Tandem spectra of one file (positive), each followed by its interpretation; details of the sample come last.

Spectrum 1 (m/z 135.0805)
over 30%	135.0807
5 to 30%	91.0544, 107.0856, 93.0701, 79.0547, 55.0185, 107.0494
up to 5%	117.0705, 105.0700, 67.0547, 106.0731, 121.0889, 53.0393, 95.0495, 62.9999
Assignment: The ion is C9H11O+. Estimated probability 1.00. Eluted at 3.2 min.
Fragment ions: 53.0393 = C4H5+ (loss of C5H6O); 55.0185 = C3H3O+ (loss of C6H8); 67.0547 = C5H7+ (loss of C4H4O); 79.0547 = C6H7+ (loss of C3H4O); 91.0544 = C7H7+ (loss of C2H4O); 93.0701 = C7H9+ (loss of C2H2O); 95.0495 = C6H7O+ (loss of C3H4); 105.0700 = C8H9+ (loss of CH2O); 107.0494 = C7H7O+ (loss of C2H4); 107.0856 = C8H11+ (loss of CO); 117.0705 = C9H9+ (loss of H2O); 135.0807 = precursor

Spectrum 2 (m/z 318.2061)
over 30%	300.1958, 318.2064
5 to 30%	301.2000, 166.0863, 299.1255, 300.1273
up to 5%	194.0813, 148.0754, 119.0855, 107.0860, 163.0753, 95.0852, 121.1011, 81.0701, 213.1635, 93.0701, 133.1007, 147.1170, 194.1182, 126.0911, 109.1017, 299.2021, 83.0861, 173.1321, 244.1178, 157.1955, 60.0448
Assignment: The ion is C19H28NO3+. Estimated probability 1.00. Eluted at 3.2 min.
Fragment ions: 166.0863 = C9H12NO2+; 194.0813 = C10H12NO3+; 300.1958 = C19H26NO2+ (loss of H2O); 318.2064 = precursor

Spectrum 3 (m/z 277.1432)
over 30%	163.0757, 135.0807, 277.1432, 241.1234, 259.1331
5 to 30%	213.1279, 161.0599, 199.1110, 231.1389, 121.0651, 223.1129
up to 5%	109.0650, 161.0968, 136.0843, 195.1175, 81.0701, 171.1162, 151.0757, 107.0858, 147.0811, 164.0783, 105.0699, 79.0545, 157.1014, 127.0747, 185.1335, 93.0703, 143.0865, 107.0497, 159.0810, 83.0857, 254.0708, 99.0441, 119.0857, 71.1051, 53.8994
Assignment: The ion is C16H21O4+. Estimated probability 0.99. Eluted at 3.3 min.
Fragment ions: 81.0701 = C6H9+; 109.0650 = C7H9O+; 121.0651 = C8H9O+; 135.0807 = C9H11O+; 151.0757 = C9H11O2+; 161.0599 = C10H9O2+; 161.0968 = C11H13O+; 163.0757 = C10H11O2+; 171.1162 = C13H15+; 195.1175 = C15H15+ (loss of CH6O4); 199.1110 = C14H15O+ (loss of C2H6O3); 213.1279 = C15H17O+ (loss of CH2O2 + H2O); 223.1129 = C16H15O+ (loss of 3 H2O); 231.1389 = C15H19O2+ (loss of CH2O2); 241.1234 = C16H17O2+ (loss of 2 H2O); 259.1331 = C16H19O3+ (loss of H2O); 277.1432 = precursor

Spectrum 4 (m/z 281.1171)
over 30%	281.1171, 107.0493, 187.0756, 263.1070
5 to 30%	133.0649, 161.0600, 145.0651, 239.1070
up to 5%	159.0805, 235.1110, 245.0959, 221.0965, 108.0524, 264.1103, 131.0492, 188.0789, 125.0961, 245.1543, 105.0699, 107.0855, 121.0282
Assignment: The ion is C18H17O3+. Estimated probability 1.00. Eluted at 3.3 min.
Fragment ions: 107.0493 = C7H7O+; 133.0649 = C9H9O+; 145.0651 = C10H9O+; 159.0805 = C11H11O+; 161.0600 = C10H9O2+; 187.0756 = C12H11O2+ (loss of C6H6O); 239.1070 = C16H15O2+ (loss of C2H2O); 263.1070 = C18H15O2+ (loss of H2O); 281.1171 = precursor

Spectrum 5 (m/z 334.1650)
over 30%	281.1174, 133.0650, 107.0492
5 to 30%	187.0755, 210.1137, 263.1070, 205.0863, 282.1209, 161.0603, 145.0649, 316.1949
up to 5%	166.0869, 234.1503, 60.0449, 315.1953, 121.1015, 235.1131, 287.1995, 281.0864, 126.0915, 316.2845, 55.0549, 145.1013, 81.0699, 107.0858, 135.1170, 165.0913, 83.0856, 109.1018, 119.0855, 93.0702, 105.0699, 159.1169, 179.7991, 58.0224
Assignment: Likely formula C18H20O5 ([M+NH4]+, ion C18H24NO5+). Estimated probability 0.96. Eluted at 3.3 min.
Fragment ions: 107.0492 = C7H7O+; 133.0650 = C9H9O+; 145.0649 = C10H9O+; 161.0603 = C10H9O2+; 166.0869 = C9H12NO2+; 187.0755 = C12H11O2+; 205.0863 = C12H13O3+; 263.1070 = C18H15O2+ (loss of H9NO3); 281.1174 = C18H17O3+ (loss of 2 H2O + NH3)

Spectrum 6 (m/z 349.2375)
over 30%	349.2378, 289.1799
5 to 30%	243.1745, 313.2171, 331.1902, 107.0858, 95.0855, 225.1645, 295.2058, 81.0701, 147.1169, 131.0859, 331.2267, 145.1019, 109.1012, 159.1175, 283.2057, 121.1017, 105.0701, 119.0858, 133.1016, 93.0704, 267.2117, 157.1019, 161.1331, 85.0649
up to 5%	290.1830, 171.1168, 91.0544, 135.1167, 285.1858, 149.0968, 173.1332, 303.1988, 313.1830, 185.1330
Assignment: The ion is C21H33O4+. Estimated probability 1.00. Eluted at 3.3 min.
Fragment ions: 81.0701 = C6H9+; 85.0649 = C5H9O+; 91.0544 = C7H7+; 93.0704 = C7H9+; 95.0855 = C7H11+; 105.0701 = C8H9+; 107.0858 = C8H11+; 109.1012 = C8H13+; 119.0858 = C9H11+; 121.1017 = C9H13+; 131.0859 = C10H11+; 133.1016 = C10H13+; 135.1167 = C10H15+; 145.1019 = C11H13+; 147.1169 = C11H15+; 149.0968 = C10H13O+; 157.1019 = C12H13+; 159.1175 = C12H15+; 161.1331 = C12H17+; 171.1168 = C13H15+; 173.1332 = C13H17+; 185.1330 = C14H17+; 243.1745 = C17H23O+; 267.2117 = C20H27+ (loss of CH6O4); 283.2057 = C20H27O+ (loss of CH6O3); 285.1858 = C19H25O2+ (loss of C2H8O2); 289.1799 = C18H25O3+ (loss of C3H8O); 295.2058 = C21H27O+ (loss of 3 H2O); 313.2171 = C21H29O2+ (loss of 2 H2O); 331.2267 = C21H31O3+ (loss of H2O); 349.2378 = precursor

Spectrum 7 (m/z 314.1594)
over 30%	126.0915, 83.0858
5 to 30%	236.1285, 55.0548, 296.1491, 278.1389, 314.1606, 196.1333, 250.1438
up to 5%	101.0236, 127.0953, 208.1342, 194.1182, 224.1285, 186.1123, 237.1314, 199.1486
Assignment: The ion is C15H24NO6+. Class: Carboxylic acids and derivatives. Estimated probability 0.97. Eluted at 3.3 min.
Fragment ions: 55.0548 = C4H7+; 83.0858 = C6H11+; 126.0915 = C7H12NO+; 196.1333 = C11H18NO2+; 236.1285 = C13H18NO3+ (loss of C2H6O3); 250.1438 = C14H20NO3+ (loss of CH2O2 + H2O); 278.1389 = C15H20NO4+ (loss of 2 H2O); 296.1491 = C15H22NO5+ (loss of H2O); 314.1606 = precursor

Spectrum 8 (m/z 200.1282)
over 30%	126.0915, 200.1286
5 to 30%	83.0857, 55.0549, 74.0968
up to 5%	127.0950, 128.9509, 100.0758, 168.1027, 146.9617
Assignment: The ion is C10H18NO3+. Estimated probability 1.00. Eluted at 3.3 min.
Fragment ions: 55.0549 = C4H7+; 74.0968 = C4H12N+; 83.0857 = C6H11+; 126.0915 = C7H12NO+ (loss of C3H6O2); 200.1286 = precursor

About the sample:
Species: Rattus norvegicus
Instrument: Q Exactive
Preparation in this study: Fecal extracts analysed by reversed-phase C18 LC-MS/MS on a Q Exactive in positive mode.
Treatment: control diet
Setting: chronic disruption of rhythms
Material: feces
Project: ONR Primary - Rat - fecal
